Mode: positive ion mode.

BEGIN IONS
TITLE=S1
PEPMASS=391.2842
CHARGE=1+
81.071 88 C6H9+
93.070 44 C7H9+
95.086 74 C7H11+
105.070 146 C8H9+
107.086 72 C8H11+
109.102 46 C8H13+
119.086 59 C9H11+
121.101 60 C9H13+
131.086 75 C10H11+
133.101 130 C10H13+
135.117 70 C10H15+
145.101 112 C11H13+
147.117 104 C11H15+
149.133 41 C11H17+
159.117 383 C12H15+
161.133 116 C12H17+
173.133 108 C13H17+
175.148 43 C13H19+
185.133 58 C14H17+
187.148 41 C14H19+
199.148 102 C15H19+
213.164 86 C16H21+
227.179 45 C17H23+
319.242 98 C24H31+ loss of H8O4
337.253 237 C24H33O+ loss of 3 H2O
355.263 999 C24H35O2+ loss of 2 H2O
373.274 439 C24H37O3+ loss of H2O
391.284 104 C24H39O4+ precursor
END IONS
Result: Composition C24H39O4+; not identified further. Likely class: Steroids and steroid derivatives. Observed at 6.9 min.

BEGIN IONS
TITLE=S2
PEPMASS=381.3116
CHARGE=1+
81.071 20
83.086 35
119.086 21
135.081 36
149.096 28
151.076 95 C9H11O2+
163.075 105 C10H11O2+
165.091 25
175.112 37
229.195 44
247.206 53 C17H27O+
257.190 57
275.201 133
292.227 226 C18H30NO2+ loss of C4H11NO
345.289 33
346.274 434 C22H36NO2+ loss of H2O + NH3
363.301 999 C22H39N2O2+ loss of H2O
381.312 282 C22H41N2O3+ precursor
END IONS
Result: Composition C22H41N2O3+; not identified further. Observed at 7.2 min.

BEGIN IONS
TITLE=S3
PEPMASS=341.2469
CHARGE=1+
81.071 62 C6H9+
93.071 58 C7H9+
95.086 66 C7H11+
105.070 62 C8H9+
107.086 86 C8H11+
111.081 46 C7H11O+
119.086 71 C9H11+
121.102 58 C9H13+
133.101 59 C10H13+
135.117 49 C10H15+
145.101 67 C11H13+
147.117 79 C11H15+
159.117 116 C12H15+
161.133 65 C12H17+
171.117 138 C13H15+
173.133 83 C13H17+
185.133 71 C14H17+
187.148 46 C14H19+
199.148 87 C15H19+
213.128 62 C15H17O+
213.164 127 C16H21+
231.138 56 C15H19O2+
247.169 43 C16H23O2+ loss of C7H10
279.212 47 C21H27+ loss of C2H6O2
281.227 151 C21H29+ loss of C2H4O2
305.228 49 C23H29+ loss of 2 H2O
323.237 111 C23H31O+ loss of H2O
341.248 999 C23H33O2+ precursor
END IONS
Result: Composition C23H33O2+; not identified further. Observed at 6.7 min.

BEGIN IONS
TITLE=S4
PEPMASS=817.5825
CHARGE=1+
81.071 41 C6H9+
95.086 40
105.070 62 C8H9+
107.086 36
109.102 28
119.086 32
121.101 35
131.086 37
133.101 65 C10H13+
135.117 41 C10H15+
145.101 63 C11H13+
147.117 75 C11H15+
149.133 37
159.117 222 C12H15+
161.133 84 C12H17+
173.133 68 C13H17+
175.148 34
185.133 34
193.123 31
199.148 58 C15H19+
207.138 33
213.164 54 C16H21+
319.242 77 C24H31+
337.253 218 C24H33O+
343.263 29
355.263 999 C24H35O2+
373.274 585 C24H37O3+
391.284 179 C24H39O4+
END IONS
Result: Composition C48H81O10+; not identified further. Observed at 6.9 min.
Candidates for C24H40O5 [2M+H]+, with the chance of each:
Muricholic acid, CC(CCC(=O)O)C1CCC2C3C(O)C(O)C4CC(O)CCC4(C)C3CCC12C: 30%
none of these: 70%

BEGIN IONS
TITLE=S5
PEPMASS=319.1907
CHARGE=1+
81.071 21
93.070 42 C7H9+
95.086 20
97.102 35
107.086 30
109.102 35
121.102 26
125.096 58 C8H13O+
137.096 43 C9H13O+
149.096 116 C10H13O+
165.091 999 C10H13O2+
175.112 30
177.091 102 C11H13O2+
189.091 92 C12H13O2+
191.107 47 C12H15O2+
199.112 33
203.107 249 C13H15O2+
205.123 36
217.122 22
245.154 23
255.175 46 C18H23O+ loss of CH2O2 + H2O
273.149 52 C17H21O3+ loss of C2H6O
273.185 42 C18H25O2+ loss of CH2O2
283.170 258 C19H23O2+ loss of 2 H2O
291.159 29
301.180 299 C19H25O3+ loss of H2O
319.191 101 C19H27O4+ precursor
END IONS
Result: Composition C19H27O4+; not identified further. Observed at 7.3 min.

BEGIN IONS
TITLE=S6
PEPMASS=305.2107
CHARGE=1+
81.071 112 C6H9+
93.071 95 C7H9+
95.086 235 C7H11+
105.070 92 C8H9+
107.086 252 C8H11+
109.102 79 C8H13+
111.081 97 C7H11O+
119.086 75 C9H11+
121.101 127 C9H13+
125.096 548 C8H13O+
133.102 97 C10H13+
135.117 452 C10H15+
147.117 670 C11H15+
149.133 402 C11H17+
153.091 206 C9H13O2+
159.117 559 C12H15+
161.133 106 C12H17+
205.122 197 C13H17O2+
214.111 205
217.123 110 C14H17O2+ loss of C5H12O
223.116 295
223.133 999 C13H19O3+ loss of C6H10
229.195 286 C17H25+ loss of C2H4O3
232.122 295
235.133 636 C14H19O3+ loss of C5H10
241.128 206
287.201 76 C19H27O2+ loss of H2O
305.211 615 C19H29O3+ precursor
END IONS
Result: Composition C19H29O3+; not identified further. Observed at 7.3 min.

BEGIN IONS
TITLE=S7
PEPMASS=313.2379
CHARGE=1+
79.055 64 C6H7+
81.071 147 C6H9+
83.086 78 C6H11+
93.071 126 C7H9+
95.086 127 C7H11+
97.102 64 C7H13+
99.081 272 C6H11O+
105.070 52 C8H9+
107.086 118 C8H11+
109.102 128 C8H13+
119.086 64 C9H11+
121.102 87 C9H13+
125.096 55 C8H13O+
127.112 80 C8H15O+
133.101 89 C10H13+
135.117 125 C10H15+
141.128 467
145.101 86 C11H13+
151.112 127 C10H15O+
153.128 57 C10H17O+
161.133 112 C12H17+
163.112 151 C11H15O+
169.122 214 C10H17O2+
179.143 76 C12H19O+
259.206 80 C18H27O+ loss of 3 H2O
272.129 53
277.216 560 C18H29O2+ loss of 2 H2O
295.227 999 C18H31O3+ loss of H2O
END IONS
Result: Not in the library, but it fragments like FA 18:2;O offset by +15.9949 = +O. That gives C18H32O4 ([M+H]+). Probably an extra oxygen (hydroxylated or oxidized form); the site is not known. The link is tentative. Observed at 7.2 min.

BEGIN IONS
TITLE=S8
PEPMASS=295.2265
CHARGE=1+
79.055 251 C6H7+
81.071 389 C6H9+
83.086 205 C6H11+
90.977 325
91.055 142 C7H7+
93.071 279 C7H9+
95.086 295 C7H11+
97.102 223 C7H13+
99.081 241 C6H11O+
105.070 146 C8H9+
107.086 300 C8H11+
109.102 247 C8H13+
111.081 148 C7H11O+
119.086 150 C9H11+
121.102 272 C9H13+
125.096 209
133.102 228 C10H13+
135.117 210 C10H15+
137.096 177 C9H13O+
147.117 144 C11H15+
149.133 149 C11H17+
151.112 327 C10H15O+
158.964 139
161.133 196 C12H17+
165.128 121 C11H17O+
179.143 124 C12H19O+
277.217 999 C18H29O2+ loss of H2O
295.224 569 C18H31O3+ precursor
END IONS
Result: [M+H]+ of C18H30O3. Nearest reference: FA 18:3;O; the fit is partial. Co-elutes with S7, which gives this ion as a fragment: possibly formed in the source. Observed at 7.2 min.

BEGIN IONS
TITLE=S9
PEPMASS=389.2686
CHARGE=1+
95.086 111 C7H11+
143.086 78 C11H11+
145.101 89 C11H13+
157.101 96 C12H13+
159.117 78 C12H15+
183.117 72 C14H15+
185.133 68 C14H17+
197.133 83 C15H17+
199.148 89 C15H19+
209.133 133 C16H17+
211.148 87 C16H19+
223.148 62
225.164 100 C17H21+
227.143 146 C16H19O+
235.148 181
243.138 66 C16H19O2+
245.154 195 C16H21O2+
253.159 175
271.169 242 C18H23O2+
285.185 58 C19H25O2+
297.185 77
307.242 60 C23H31+ loss of CH6O4
311.201 68 C21H27O2+ loss of C3H10O2
317.226 292 C24H29+ loss of H8O4
335.237 747 C24H31O+ loss of 3 H2O
353.248 999 C24H33O2+ loss of 2 H2O
371.258 413 C24H35O3+ loss of H2O
389.269 141 C24H37O4+ precursor
END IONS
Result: Composition C24H37O4+; not identified further. Likely class: Steroids and steroid derivatives. Observed at 6.8 min.

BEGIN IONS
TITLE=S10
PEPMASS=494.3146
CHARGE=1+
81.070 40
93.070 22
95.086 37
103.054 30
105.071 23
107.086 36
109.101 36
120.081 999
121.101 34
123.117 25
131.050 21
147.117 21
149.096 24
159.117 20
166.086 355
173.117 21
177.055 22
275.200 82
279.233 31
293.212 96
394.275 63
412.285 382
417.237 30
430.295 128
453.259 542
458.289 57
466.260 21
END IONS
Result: Not annotated. Observed at 7.0 min.

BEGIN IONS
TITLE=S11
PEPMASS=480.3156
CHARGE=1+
75.027 999 C3H7S+
81.071 62 C6H9+
92.054 246 C3H10NS+
95.086 68 C7H11+
120.081 251 C8H10N+
145.102 63 C11H13+
157.101 68 C12H13+
166.087 125 C9H12NO2+
174.095 49 C8H16NOS+
175.112 76 C12H15O+
197.133 76 C15H17+
199.148 88 C15H19+
209.133 121 C16H17+
211.148 63 C16H19+
227.143 106 C16H19O+
235.148 93 C18H19+
243.138 160 C16H19O2+
253.159 74 C18H21O+
258.150 86 C16H20NO2+
307.242 145
317.227 294 C24H29+
335.237 596 C24H31O+
353.248 311 C24H33O2+
378.279 48 C26H36NO+
426.283 262 C27H40NOS+ loss of 3 H2O
444.294 392 C27H42NO2S+ loss of 2 H2O
462.304 595 C27H44NO3S+ loss of H2O
480.315 599 C27H46NO4S+ precursor
END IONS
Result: C27H46NO4S+; most likely C27H45NO4S as [M+H]+. No structure assigned. Observed at 7.1 min.
Candidates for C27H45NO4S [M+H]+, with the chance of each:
CSCCNC(=O)CCC(C)C1CCC2C3C(O)CC4CC(O)CCC4(C)C3CC(=O)C12C (in silico): 14%
none of these: 86%

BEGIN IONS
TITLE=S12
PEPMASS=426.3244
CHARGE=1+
81.071 36
95.086 28
105.070 26
107.086 39
109.102 26
121.102 27
128.035 129
133.101 27
135.117 25
145.101 38
147.117 33
159.117 38
161.133 28
199.149 31
213.164 48 C16H21+
227.179 24
241.196 27
245.153 28
247.169 32
261.184 35
313.216 27
319.243 35
337.254 57 C24H33O+ loss of H11NO4
344.259 28
355.263 999 C24H35O2+ loss of H9NO3
362.269 55 C22H36NO3+ loss of C2H8O2
373.274 365 C24H37O3+ loss of 2 H2O + NH3
426.322 42 C24H44NO5+ precursor
END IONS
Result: [M+NH4]+ of C24H40O5: Muricholic acid, CC(CCC(=O)O)C1CCC2C3C(O)C(O)C4CC(O)CCC4(C)C3CCC12C, or an isomer much like it. Observed at 7.0 min.
Candidates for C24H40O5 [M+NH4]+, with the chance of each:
Muricholic acid, CC(CCC(=O)O)C1CCC2C3C(O)C(O)C4CC(O)CCC4(C)C3CCC12C: 47%
CC(CCC(=O)O)C1CCC2C3C(O)CC4CC(O)CCC4(C)C3C(O)CC12C: 5%
none of these: 48%

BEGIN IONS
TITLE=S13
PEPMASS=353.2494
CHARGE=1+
81.071 56 C6H9+
93.070 44 C7H9+
95.086 67 C7H11+
105.071 50 C8H9+
107.086 45 C8H11+
119.086 54 C9H11+
131.086 47 C10H11+
133.102 39 C10H13+
135.117 35 C10H15+
143.086 44 C11H11+
145.101 72 C11H13+
147.117 41 C11H15+
157.101 150 C12H13+
159.117 115 C12H15+
169.101 36 C13H13+
171.117 52 C13H15+
173.133 44 C13H17+
183.117 49 C14H15+
185.133 55 C14H17+
197.133 66 C15H17+
199.148 45 C15H19+
211.148 93 C16H19+
225.164 52 C17H21+
252.187 39 C19H24+•
307.242 40 C23H31+ loss of CH2O2
317.228 80 C24H29+ loss of 2 H2O
335.238 301 C24H31O+ loss of H2O
353.249 999 C24H33O2+ precursor
END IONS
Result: Composition C24H33O2+; not identified further. Likely class: Steroids and steroid derivatives. May be an in-source fragment. Observed at 7.3 min.

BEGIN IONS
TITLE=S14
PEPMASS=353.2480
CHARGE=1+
83.086 64 C6H11+
95.086 74 C7H11+
143.086 203 C11H11+
145.101 93 C11H13+
157.101 106 C12H13+
169.101 81 C13H13+
171.117 65 C13H15+
183.117 96 C14H15+
185.133 74 C14H17+
197.133 74 C15H17+
199.148 72 C15H19+
209.133 157 C16H17+
211.148 48 C16H19+
225.164 166 C17H21+
227.143 124 C16H19O+
235.148 563 C18H19+
243.138 62 C16H19O2+
245.154 252 C16H21O2+
249.164 82 C19H21+
253.159 478 C18H21O+
261.164 72
271.169 681 C18H23O2+ loss of C6H10
285.185 171 C19H25O2+ loss of C5H8
297.185 285 C20H25O2+ loss of C4H8
311.201 93 C21H27O2+ loss of C3H6
317.226 390 C24H29+ loss of 2 H2O
335.237 487 C24H31O+ loss of H2O
353.248 999 C24H33O2+ precursor
END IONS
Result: Composition C24H33O2+; not identified further. Observed at 6.8 min.

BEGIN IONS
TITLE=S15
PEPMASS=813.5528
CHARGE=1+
95.086 20
145.101 26
157.102 22
183.117 21
185.133 22
197.133 29
199.148 28
209.133 45 C16H17+
211.148 24
213.164 24
225.164 36
227.143 55 C16H19O+
235.148 87 C18H19+
243.138 84 C16H19O2+
245.154 103 C16H21O2+
253.159 108 C18H21O+
271.169 200 C18H23O2+
285.185 43 C19H25O2+
297.185 55 C20H25O2+
307.242 91 C23H31+
311.202 30
317.227 152 C24H29+
335.237 431 C24H31O+
353.248 999 C24H33O2+
371.258 456 C24H35O3+
389.269 370 C24H37O4+
407.280 87 C24H39O5+
END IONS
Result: Composition C48H77O10+; not identified further. Likely class: Steroids and steroid derivatives. Observed at 6.8 min.

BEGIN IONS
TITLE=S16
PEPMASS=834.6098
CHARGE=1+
159.117 24
213.164 36
227.179 21
245.154 43 C16H21O2+
319.242 45 C24H31+
337.253 66 C24H33O+
355.263 999 C24H35O2+
373.274 545 C24H37O3+
391.284 31
426.322 104 C24H44NO5+
END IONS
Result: Composition C48H84NO10+; not identified further. Observed at 7.3 min.

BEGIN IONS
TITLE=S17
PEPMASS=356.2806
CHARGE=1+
81.071 88 C6H9+
93.071 27
95.086 101 C7H11+
107.086 25
109.102 52 C8H13+
121.101 33
123.117 35
133.102 22
135.117 21
137.133 28
220.934 20
275.238 31
292.264 315 C19H34NO+ loss of CH2O2 + H2O
293.248 69 C19H33O2+ loss of CH5NO2
310.274 999 C19H36NO2+ loss of CH2O2
338.270 34
356.280 359 C20H38NO4+ precursor
END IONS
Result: C20H38NO4+; most likely C20H37NO4 as [M+H]+. No structure assigned. Observed at 7.1 min.
Candidates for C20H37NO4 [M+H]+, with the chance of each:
NC(CCCCCCCCC=CCCCCCCCC(=O)O)C(=O)O (in silico): 15%
18-(carboxymethylamino)octadec-9-enoic acid, O=C(O)CCCCCCCC=CCCCCCCCCNCC(=O)O: 11%
none of these: 74%

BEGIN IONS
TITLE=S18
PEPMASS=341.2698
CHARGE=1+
79.055 49 C6H7+
81.071 191 C6H9+
83.086 71 C6H11+
93.071 138 C7H9+
95.050 226 C6H7O+
95.086 149 C7H11+
97.065 48 C6H9O+
97.102 51 C7H13+
105.071 33
107.086 85 C8H11+
109.065 999 C7H9O+
109.102 126 C8H13+
111.081 58 C7H11O+
119.086 47 C9H11+
121.102 190 C9H13+
123.117 59 C9H15+
127.075 44 C7H11O2+
133.101 35
135.117 48 C10H15+
137.096 60 C9H13O+
143.070 68 C7H11O3+
147.117 39
149.133 114 C11H17+
161.096 36
165.091 44 C10H13O2+
209.190 78 C14H25O+
305.248 76 C20H33O2+ loss of 2 H2O
341.271 52 C20H37O4+ precursor
END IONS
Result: Composition C20H37O4+; not identified further. Observed at 7.1 min.

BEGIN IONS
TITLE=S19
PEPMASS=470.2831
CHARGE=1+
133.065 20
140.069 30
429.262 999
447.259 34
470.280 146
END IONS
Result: No confident match or formula. Observed at 7.1 min.

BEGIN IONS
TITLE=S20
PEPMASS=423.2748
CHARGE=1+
81.069 58
93.069 107
95.084 117
105.069 60
107.084 68
109.100 48
119.084 40
121.100 54
131.084 41
133.099 60
135.115 61
145.101 100 C11H13+
147.117 71 C11H15+
159.117 71 C12H15+
185.133 44 C14H17+
199.148 56 C15H19+
213.164 39 C16H21+
235.169 42
305.226 69
323.237 128
333.221 66
341.248 265 C23H33O2+ loss of CH6O4
351.232 172 C24H31O2+ loss of H8O4
359.258 42 C23H35O3+ loss of CH2O2 + H2O
369.243 86 C24H33O3+ loss of 3 H2O
387.254 60 C24H35O4+ loss of 2 H2O
405.264 999 C24H37O5+ loss of H2O
423.276 114 C24H39O6+ precursor
END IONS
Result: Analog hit: 12-Ketolithocholic acid | CC(CCC(=O)O)C1CCC2C3CCC4CC(O)CCC4(C)C3CC(=O)C12C | [M+H]+ | delta +31.9898 | +O2. Ion C24H39O6+, neutral C24H38O6. The scaffold is a hypothesis. Observed at 7.2 min.

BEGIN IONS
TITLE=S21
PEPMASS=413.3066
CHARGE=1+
81.071 162 C6H9+
95.086 230 C7H11+
97.102 158 C7H13+
105.070 130 C8H9+
107.086 117 C8H11+
109.101 126 C8H13+
119.086 112 C9H11+
133.101 111 C10H13+
145.101 182 C11H13+
147.117 129 C11H15+
157.101 168 C12H13+
159.117 189 C12H15+
171.117 127 C13H15+
173.132 107 C13H17+
185.133 116 C14H17+
197.132 145 C15H17+
199.148 124 C15H19+
211.149 413 C16H19+
225.164 107 C17H21+
252.188 160 C19H24+•
253.195 599 C19H25+
270.198 181 C19H26O+•
271.206 332 C19H27O+
377.282 143
378.211 104
395.295 999 C27H39O2+ loss of H2O
396.222 113
413.305 535 C27H41O3+ precursor
END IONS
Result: Composition C27H41O3+; not identified further. Observed at 7.0 min.

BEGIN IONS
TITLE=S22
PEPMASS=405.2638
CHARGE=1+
81.071 229 C6H9+
93.070 242 C7H9+
95.086 286 C7H11+
105.070 826 C8H9+
107.086 329 C8H11+
109.102 199 C8H13+
119.086 219 C9H11+
121.101 215 C9H13+
133.101 273 C10H13+
135.117 240 C10H15+
145.101 373 C11H13+
147.117 331 C11H15+
157.101 194 C12H13+
159.117 288 C12H15+
163.112 165 C11H15O+
175.112 198 C12H15O+
199.148 206 C15H19+
263.201 198 C17H27O2+
305.227 185 C23H29+
323.196 274
323.237 363 C23H31O+ loss of CH6O4
333.221 232 C24H29O+ loss of H8O4
341.206 214
341.248 906 C23H33O2+ loss of CH2O2 + H2O
351.232 570 C24H31O2+ loss of 3 H2O
359.258 351 C23H35O3+ loss of CH2O2
369.242 819 C24H33O3+ loss of 2 H2O
387.253 999 C24H35O4+ loss of H2O
END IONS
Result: C24H37O5+; most likely C24H36O5 as [M+H]+. No structure assigned. Likely class: Steroids and steroid derivatives. Observed at 7.1 min.
Candidates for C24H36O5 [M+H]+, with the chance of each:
6,7-diketolithocholic acid, CC(CCC(=O)O)C1CCC2C3C(=O)C(=O)C4CC(O)CCC4(C)C3CCC12C: 5%
CC(CCC(=O)O)C1CCC2C3CCC4CC(O)C(=O)C(=O)C4(C)C3CCC12C: 4%
2beta,3beta-Dihydroxy-6-oxo-5alpha-chol-7-en-24-oic acid, CC(CCC(=O)O)C1CCC2C3=CC(=O)C4CC(O)C(O)CC4(C)C3CCC21C: 4%
none of these: 87%

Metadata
Sample origin: Mus musculus
MS platform: Q Exactive
Study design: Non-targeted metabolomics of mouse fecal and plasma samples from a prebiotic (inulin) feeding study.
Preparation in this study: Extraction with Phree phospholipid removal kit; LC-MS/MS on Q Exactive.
Run details: material: feces; extract: Phree phospholipid removal kit; treatment: inulin prebiotic
Study: Plasma and Fecal Samples
MassIVE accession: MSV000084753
